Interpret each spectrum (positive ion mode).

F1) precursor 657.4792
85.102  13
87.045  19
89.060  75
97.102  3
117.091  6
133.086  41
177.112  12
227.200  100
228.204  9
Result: Ion formula C33H69O12+; adduct and structure open. This ion alone may not settle the call. It comes off at 5.4 min.
Peaks:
85.102: C6H13+
87.045: C4H7O2+
89.060: C4H9O2+
117.091: C6H13O2+
227.200: C14H27O2+

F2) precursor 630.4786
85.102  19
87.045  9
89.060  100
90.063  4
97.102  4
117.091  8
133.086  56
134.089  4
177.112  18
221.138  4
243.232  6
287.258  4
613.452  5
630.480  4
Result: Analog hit: Polidocanol | CCCCCCCCCCCCOCCOCCOCCOCCOCCOCCOCCOCCOCCO | [M+NH4]+ | delta +30.0106 | +CH2O. So [M+NH4]+ of C31H64O11. The formula is firmer than the structure. It comes off at 5.5 min.
Peaks:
85.102: C6H13+
87.045: C4H7O2+
89.060: C4H9O2+
97.102: C7H13+
117.091: C6H13O2+
221.138: C10H21O5+
243.232: C15H31O2+
287.258: C17H35O3+
613.452: C31H65O11+ (loss of NH3)
630.480: C31H68NO11+ (precursor)

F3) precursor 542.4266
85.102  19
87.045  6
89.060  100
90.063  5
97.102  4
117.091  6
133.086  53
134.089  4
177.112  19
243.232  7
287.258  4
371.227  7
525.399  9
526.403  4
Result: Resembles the [M+NH4]+ spectrum of Polidocanol (CCCCCCCCCCCCOCCOCCOCCOCCOCCOCCOCCOCCOCCO, m/z 600.4681); the precursor differs by -C3H6O. Likely C27H56O9, observed as [M+NH4]+. The link is tentative. It comes off at 5.5 min.
Peaks:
85.102: C6H13+
87.045: C4H7O2+
89.060: C4H9O2+
97.102: C7H13+
117.091: C6H13O2+
243.232: C15H31O2+
371.227: C16H35O9+ (loss of C11H25N)
525.399: C27H57O9+ (loss of NH3)

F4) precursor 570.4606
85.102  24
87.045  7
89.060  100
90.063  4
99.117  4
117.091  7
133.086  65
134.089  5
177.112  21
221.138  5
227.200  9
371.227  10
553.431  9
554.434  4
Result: C29H64NO9+; most likely C29H60O9 as [M+NH4]+. No structure assigned. Likely class: Organooxygen compounds. It comes off at 5.5 min.
Ranked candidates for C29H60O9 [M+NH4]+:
CCCCCCCCCCCCCOCCOCCOCCOCCOCCOCCOCCOCCO 0.30
CC(C)CCCCCCCCCCOCCOCCOCCOCCOCCOCCOCCOCCO 0.07
not listed 0.63
Peaks:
85.102: C6H13+
87.045: C4H7O2+
89.060: C4H9O2+
99.117: C7H15+
117.091: C6H13O2+
221.138: C10H21O5+
227.200: C14H27O2+
371.227: C16H35O9+ (loss of C13H29N)
553.431: C29H61O9+ (loss of NH3)

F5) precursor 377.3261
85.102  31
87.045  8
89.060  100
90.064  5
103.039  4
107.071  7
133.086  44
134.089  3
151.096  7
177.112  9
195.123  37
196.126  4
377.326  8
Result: C21H45O5+; most likely C21H44O5 as [M+H]+. No structure assigned. It comes off at 5.6 min.
Ranked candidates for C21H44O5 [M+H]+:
2-[2-[2-(2-tridecoxyethoxy)ethoxy]ethoxy]ethanol, CCCCCCCCCCCCCOCCOCCOCCOCCO 0.43
2-[2-[2-[2-(11-methyldodecoxy)ethoxy]ethoxy]ethoxy]ethanol, CC(C)CCCCCCCCCCOCCOCCOCCOCCO 0.05
not listed 0.52
Peaks:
85.102: C6H13+
87.045: C4H7O2+
103.039: C4H7O3+
107.071: C4H11O3+
151.096: C6H15O4+
195.123: C8H19O5+ (loss of C13H26)
377.326: C21H45O5+ (precursor)

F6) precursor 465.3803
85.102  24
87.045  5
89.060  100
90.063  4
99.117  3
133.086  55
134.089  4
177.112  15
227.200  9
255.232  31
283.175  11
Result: C25H53O7+; most likely C25H52O7 as [M+H]+. No structure assigned. Likely class: Organooxygen compounds. It comes off at 5.6 min.
Ranked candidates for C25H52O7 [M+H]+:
CCCCCCCCCCCCCOCCOCCOCCOCCOCCOCCO 0.30
CC(C)CCCCCCCCCCOCCOCCOCCOCCOCCOCCO 0.05
not listed 0.65
Peaks:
85.102: C6H13+
87.045: C4H7O2+
227.200: C14H27O2+
255.232: C16H31O2+
283.175: C12H27O7+ (loss of C13H26)

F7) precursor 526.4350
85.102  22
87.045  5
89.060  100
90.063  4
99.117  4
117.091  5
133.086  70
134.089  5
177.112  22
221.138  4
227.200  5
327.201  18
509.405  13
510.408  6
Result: C27H60NO8+; most likely C27H56O8 as [M+NH4]+. No structure assigned. Likely class: Organooxygen compounds. It comes off at 5.6 min.
Ranked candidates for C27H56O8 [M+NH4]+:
CCCCCCCCCCCCCOCCOCCOCCOCCOCCOCCOCCO 0.19
CCCCCCCCCCCC(C)OCCOCCOCCOCCOCCOCCOCCO (in silico) 0.10
not listed 0.71
Peaks:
85.102: C6H13+
87.045: C4H7O2+
117.091: C6H13O2+
227.200: C14H27O2+
327.201: C14H31O8+ (loss of C13H29N)
509.405: C27H57O8+ (loss of NH3)

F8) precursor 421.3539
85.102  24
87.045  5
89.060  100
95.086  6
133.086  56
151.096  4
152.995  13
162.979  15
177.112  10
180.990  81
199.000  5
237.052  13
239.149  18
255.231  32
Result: C23H49O6+; most likely C23H48O6 as [M+H]+. No structure assigned. Likely class: Organooxygen compounds. It comes off at 5.6 min.
Ranked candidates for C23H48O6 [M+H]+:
2-[2-[2-[2-(2-tridecoxyethoxy)ethoxy]ethoxy]ethoxy]ethanol, CCCCCCCCCCCCCOCCOCCOCCOCCOCCO 0.30
not listed 0.70
Peaks:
85.102: C6H13+
87.045: C4H7O2+
95.086: C7H11+
151.096: C6H15O4+
239.149: C10H23O6+ (loss of C13H26)

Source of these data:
Sample origin: Homo sapiens
MS platform: Q Exactive
Preparation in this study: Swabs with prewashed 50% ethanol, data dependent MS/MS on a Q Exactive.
Sample metadata: material: skin or object surface swab; extract: 50% ethanol swab
Project: MS Group 4 Person 4.1 through 4.4
MassIVE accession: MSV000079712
